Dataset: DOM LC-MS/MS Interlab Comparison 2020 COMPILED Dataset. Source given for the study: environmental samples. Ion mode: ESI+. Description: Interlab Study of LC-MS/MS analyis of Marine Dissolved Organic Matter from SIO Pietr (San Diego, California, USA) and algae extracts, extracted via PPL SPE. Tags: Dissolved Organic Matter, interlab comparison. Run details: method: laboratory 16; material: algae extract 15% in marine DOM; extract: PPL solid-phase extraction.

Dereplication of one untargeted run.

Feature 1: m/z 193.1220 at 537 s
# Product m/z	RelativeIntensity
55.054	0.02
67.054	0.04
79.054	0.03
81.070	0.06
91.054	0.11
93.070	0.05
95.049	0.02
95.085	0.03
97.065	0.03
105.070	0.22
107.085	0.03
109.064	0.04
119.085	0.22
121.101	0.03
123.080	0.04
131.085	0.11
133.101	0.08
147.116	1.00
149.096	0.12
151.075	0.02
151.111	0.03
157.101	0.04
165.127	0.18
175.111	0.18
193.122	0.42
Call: Ion formula C12H17O2+; adduct and structure open. Estimated probability 1.00.
Peaks:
81.070: C6H9+
91.054: C7H7+
93.070: C7H9+
105.070: C8H9+ (loss of C4H8O2)
119.085: C9H11+ (loss of C3H6O2)
131.085: C10H11+ (loss of C2H6O2)
133.101: C10H13+ (loss of C2H4O2)
147.116: C11H15+ (loss of CH2O2)
149.096: C10H13O+ (loss of C2H4O)
165.127: C11H17O+ (loss of CO)
175.111: C12H15O+ (loss of H2O)
193.122: C12H17O2+ precursor

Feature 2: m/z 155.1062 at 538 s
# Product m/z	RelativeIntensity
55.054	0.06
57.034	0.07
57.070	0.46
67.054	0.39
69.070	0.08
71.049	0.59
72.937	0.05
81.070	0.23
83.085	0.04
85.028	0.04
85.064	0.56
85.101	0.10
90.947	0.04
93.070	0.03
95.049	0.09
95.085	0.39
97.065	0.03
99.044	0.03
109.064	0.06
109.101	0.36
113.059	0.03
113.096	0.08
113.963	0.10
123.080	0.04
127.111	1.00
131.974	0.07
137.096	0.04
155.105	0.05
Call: Ion formula C9H15O2+; adduct and structure open. Estimated probability 1.00.
Peaks:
55.054: C4H7+
57.034: C3H5O+ (loss of C6H10O)
57.070: C4H9+ (loss of C5H6O2)
67.054: C5H7+ (loss of C4H8O2)
69.070: C5H9+ (loss of C4H6O2)
71.049: C4H7O+ (loss of C5H8O)
81.070: C6H9+ (loss of C3H6O2)
85.028: C4H5O2+ (loss of C5H10)
85.064: C5H9O+ (loss of C4H6O)
85.101: C6H13+ (loss of C3H2O2)
95.049: C6H7O+ (loss of C3H8O)
95.085: C7H11+ (loss of C2H4O2)
109.064: C7H9O+ (loss of C2H6O)
109.101: C8H13+ (loss of CH2O2)
113.096: C7H13O+ (loss of C2H2O)
123.080: C8H11O+ (loss of CH4O)
127.111: C8H15O+ (loss of CO)
137.096: C9H13O+ (loss of H2O)
155.105: C9H15O2+ precursor

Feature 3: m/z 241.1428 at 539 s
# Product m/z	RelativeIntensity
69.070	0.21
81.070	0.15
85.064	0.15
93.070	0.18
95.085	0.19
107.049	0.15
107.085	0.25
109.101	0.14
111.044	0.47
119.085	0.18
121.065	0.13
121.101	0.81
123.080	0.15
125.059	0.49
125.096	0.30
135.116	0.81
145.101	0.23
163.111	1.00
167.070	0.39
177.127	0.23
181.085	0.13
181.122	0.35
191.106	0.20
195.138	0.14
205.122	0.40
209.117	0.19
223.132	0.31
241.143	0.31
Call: Ion formula C13H21O4+; adduct and structure open. Estimated probability 1.00.
Peaks:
69.070: C5H9+
81.070: C6H9+
85.064: C5H9O+
93.070: C7H9+
95.085: C7H11+
107.049: C7H7O+
107.085: C8H11+
109.101: C8H13+
111.044: C6H7O2+
119.085: C9H11+
121.065: C8H9O+
121.101: C9H13+
123.080: C8H11O+
125.059: C7H9O2+
125.096: C8H13O+
135.116: C10H15+
145.101: C11H13+ (loss of C2H8O4)
163.111: C11H15O+ (loss of C2H6O3)
167.070: C9H11O3+ (loss of C4H10O)
177.127: C12H17O+ (loss of CH2O2 + H2O)
181.085: C10H13O3+ (loss of C3H8O)
181.122: C11H17O2+ (loss of C2H4O2)
191.106: C12H15O2+ (loss of CH6O2)
195.138: C12H19O2+ (loss of CH2O2)
205.122: C13H17O2+ (loss of 2 H2O)
209.117: C12H17O3+ (loss of CH4O)
223.132: C13H19O3+ (loss of H2O)
241.143: C13H21O4+ precursor

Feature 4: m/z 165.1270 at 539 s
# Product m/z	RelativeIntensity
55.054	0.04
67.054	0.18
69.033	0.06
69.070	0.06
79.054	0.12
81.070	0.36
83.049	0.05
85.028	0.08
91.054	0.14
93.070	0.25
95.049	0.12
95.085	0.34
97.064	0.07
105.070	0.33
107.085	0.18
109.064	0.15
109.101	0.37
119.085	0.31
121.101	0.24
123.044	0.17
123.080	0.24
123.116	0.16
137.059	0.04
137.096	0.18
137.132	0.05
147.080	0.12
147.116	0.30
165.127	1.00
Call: Ion formula C11H17O+; adduct and structure open. Estimated probability 1.00.
Peaks:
55.054: C4H7+
67.054: C5H7+ (loss of C6H10O)
69.033: C4H5O+ (loss of C7H12)
69.070: C5H9+ (loss of C6H8O)
79.054: C6H7+ (loss of C5H10O)
81.070: C6H9+ (loss of C5H8O)
83.049: C5H7O+ (loss of C6H10)
91.054: C7H7+ (loss of C4H10O)
93.070: C7H9+ (loss of C4H8O)
95.049: C6H7O+ (loss of C5H10)
95.085: C7H11+ (loss of C4H6O)
97.064: C6H9O+ (loss of C5H8)
105.070: C8H9+ (loss of C3H8O)
107.085: C8H11+ (loss of C3H6O)
109.064: C7H9O+ (loss of C4H8)
109.101: C8H13+ (loss of C3H4O)
119.085: C9H11+ (loss of C2H6O)
121.101: C9H13+ (loss of C2H4O)
123.080: C8H11O+ (loss of C3H6)
123.116: C9H15+ (loss of C2H2O)
137.096: C9H13O+ (loss of C2H4)
137.132: C10H17+ (loss of CO)
147.116: C11H15+ (loss of H2O)
165.127: C11H17O+ precursor

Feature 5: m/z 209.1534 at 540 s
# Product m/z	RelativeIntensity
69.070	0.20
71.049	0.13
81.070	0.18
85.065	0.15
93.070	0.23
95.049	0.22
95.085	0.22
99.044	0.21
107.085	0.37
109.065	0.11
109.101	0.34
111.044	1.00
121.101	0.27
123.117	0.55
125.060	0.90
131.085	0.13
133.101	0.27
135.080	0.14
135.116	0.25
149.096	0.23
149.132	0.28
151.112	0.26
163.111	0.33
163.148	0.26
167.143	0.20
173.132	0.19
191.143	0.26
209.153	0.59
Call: Ion formula C13H21O2+; adduct and structure open. Estimated probability 1.00.
Peaks:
69.070: C5H9+
71.049: C4H7O+
81.070: C6H9+
85.065: C5H9O+
93.070: C7H9+
95.049: C6H7O+
95.085: C7H11+
99.044: C5H7O2+
107.085: C8H11+
109.065: C7H9O+
109.101: C8H13+
111.044: C6H7O2+ (loss of C7H14)
121.101: C9H13+ (loss of C4H8O2)
123.117: C9H15+ (loss of C4H6O2)
125.060: C7H9O2+ (loss of C6H12)
131.085: C10H11+ (loss of C3H10O2)
133.101: C10H13+ (loss of C3H8O2)
135.080: C9H11O+ (loss of C4H10O)
135.116: C10H15+ (loss of C3H6O2)
149.096: C10H13O+ (loss of C3H8O)
149.132: C11H17+ (loss of C2H4O2)
151.112: C10H15O+ (loss of C3H6O)
163.111: C11H15O+ (loss of C2H6O)
163.148: C12H19+ (loss of CH2O2)
167.143: C11H19O+ (loss of C2H2O)
173.132: C13H17+ (loss of 2 H2O)
191.143: C13H19O+ (loss of H2O)
209.153: C13H21O2+ precursor

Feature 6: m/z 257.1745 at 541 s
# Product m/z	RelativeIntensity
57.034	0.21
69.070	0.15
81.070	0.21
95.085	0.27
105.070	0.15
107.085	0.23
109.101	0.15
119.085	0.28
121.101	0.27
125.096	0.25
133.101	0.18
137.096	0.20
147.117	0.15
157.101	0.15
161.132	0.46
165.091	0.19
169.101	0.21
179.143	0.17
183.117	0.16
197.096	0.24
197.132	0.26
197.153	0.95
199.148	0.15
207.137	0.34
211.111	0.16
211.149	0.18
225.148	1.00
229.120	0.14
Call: Likely formula C14H24O4 ([M+H]+, ion C14H25O4+). Estimated probability 0.87.
Peaks:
57.034: C3H5O+
69.070: C5H9+
81.070: C6H9+
95.085: C7H11+
105.070: C8H9+
107.085: C8H11+
109.101: C8H13+
119.085: C9H11+
121.101: C9H13+
125.096: C8H13O+
133.101: C10H13+
137.096: C9H13O+
147.117: C11H15+
157.101: C12H13+
161.132: C12H17+ (loss of C2H8O4)
169.101: C13H13+ (loss of CH12O4)
179.143: C12H19O+ (loss of C2H6O3)
197.153: C12H21O2+ (loss of C2H4O2)
207.137: C13H19O2+ (loss of CH6O2)
225.148: C13H21O3+ (loss of CH4O)

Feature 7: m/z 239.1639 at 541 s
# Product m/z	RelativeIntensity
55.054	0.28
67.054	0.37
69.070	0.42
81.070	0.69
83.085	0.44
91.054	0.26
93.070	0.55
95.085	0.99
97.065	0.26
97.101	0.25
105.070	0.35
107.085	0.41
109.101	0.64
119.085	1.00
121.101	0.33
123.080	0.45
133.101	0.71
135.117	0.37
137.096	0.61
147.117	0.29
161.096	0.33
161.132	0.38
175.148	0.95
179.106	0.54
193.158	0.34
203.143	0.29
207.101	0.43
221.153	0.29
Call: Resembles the [M+H-H2O]+ spectrum of 5-hydroxyculmorin (CC1(C)C(O)CCC2(C)C3C(O)CC2(C)C(O)C31, m/z 237.1849); the precursor differs by +O -CH2. 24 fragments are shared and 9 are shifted. That gives C14H23O3+. The formula is firmer than the structure.
Peaks:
67.054: C5H7+
69.070: C5H9+
81.070: C6H9+
83.085: C6H11+
91.054: C7H7+
93.070: C7H9+
95.085: C7H11+
97.065: C6H9O+
97.101: C7H13+
105.070: C8H9+
107.085: C8H11+
109.101: C8H13+
119.085: C9H11+
121.101: C9H13+
123.080: C8H11O+
133.101: C10H13+
135.117: C10H15+
137.096: C9H13O+
147.117: C11H15+ (loss of C3H8O3)
161.096: C11H13O+ (loss of C3H10O2)
161.132: C12H17+ (loss of C2H6O3)
175.148: C13H19+ (loss of CH2O2 + H2O)
193.158: C13H21O+ (loss of CH2O2)
203.143: C14H19O+ (loss of 2 H2O)
221.153: C14H21O2+ (loss of H2O)

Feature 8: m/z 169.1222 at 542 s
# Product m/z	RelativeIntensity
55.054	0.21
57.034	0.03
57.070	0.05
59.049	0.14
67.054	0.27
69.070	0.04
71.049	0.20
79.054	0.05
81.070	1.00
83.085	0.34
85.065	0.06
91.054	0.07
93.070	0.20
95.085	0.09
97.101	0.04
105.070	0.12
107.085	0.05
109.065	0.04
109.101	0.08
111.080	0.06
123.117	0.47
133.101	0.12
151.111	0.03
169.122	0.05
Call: Ion formula C10H17O2+; adduct and structure open. May be an in-source fragment. Estimated probability 1.00.
Peaks:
55.054: C4H7+
57.070: C4H9+
59.049: C3H7O+
67.054: C5H7+
71.049: C4H7O+ (loss of C6H10O)
79.054: C6H7+ (loss of C4H10O2)
81.070: C6H9+ (loss of C4H8O2)
83.085: C6H11+ (loss of C4H6O2)
85.065: C5H9O+ (loss of C5H8O)
91.054: C7H7+ (loss of C3H10O2)
93.070: C7H9+ (loss of C3H8O2)
95.085: C7H11+ (loss of C3H6O2)
97.101: C7H13+ (loss of C3H4O2)
105.070: C8H9+ (loss of C2H8O2)
107.085: C8H11+ (loss of C2H6O2)
109.065: C7H9O+ (loss of C3H8O)
109.101: C8H13+ (loss of C2H4O2)
111.080: C7H11O+ (loss of C3H6O)
123.117: C9H15+ (loss of CH2O2)
133.101: C10H13+ (loss of 2 H2O)
169.122: C10H17O2+ precursor
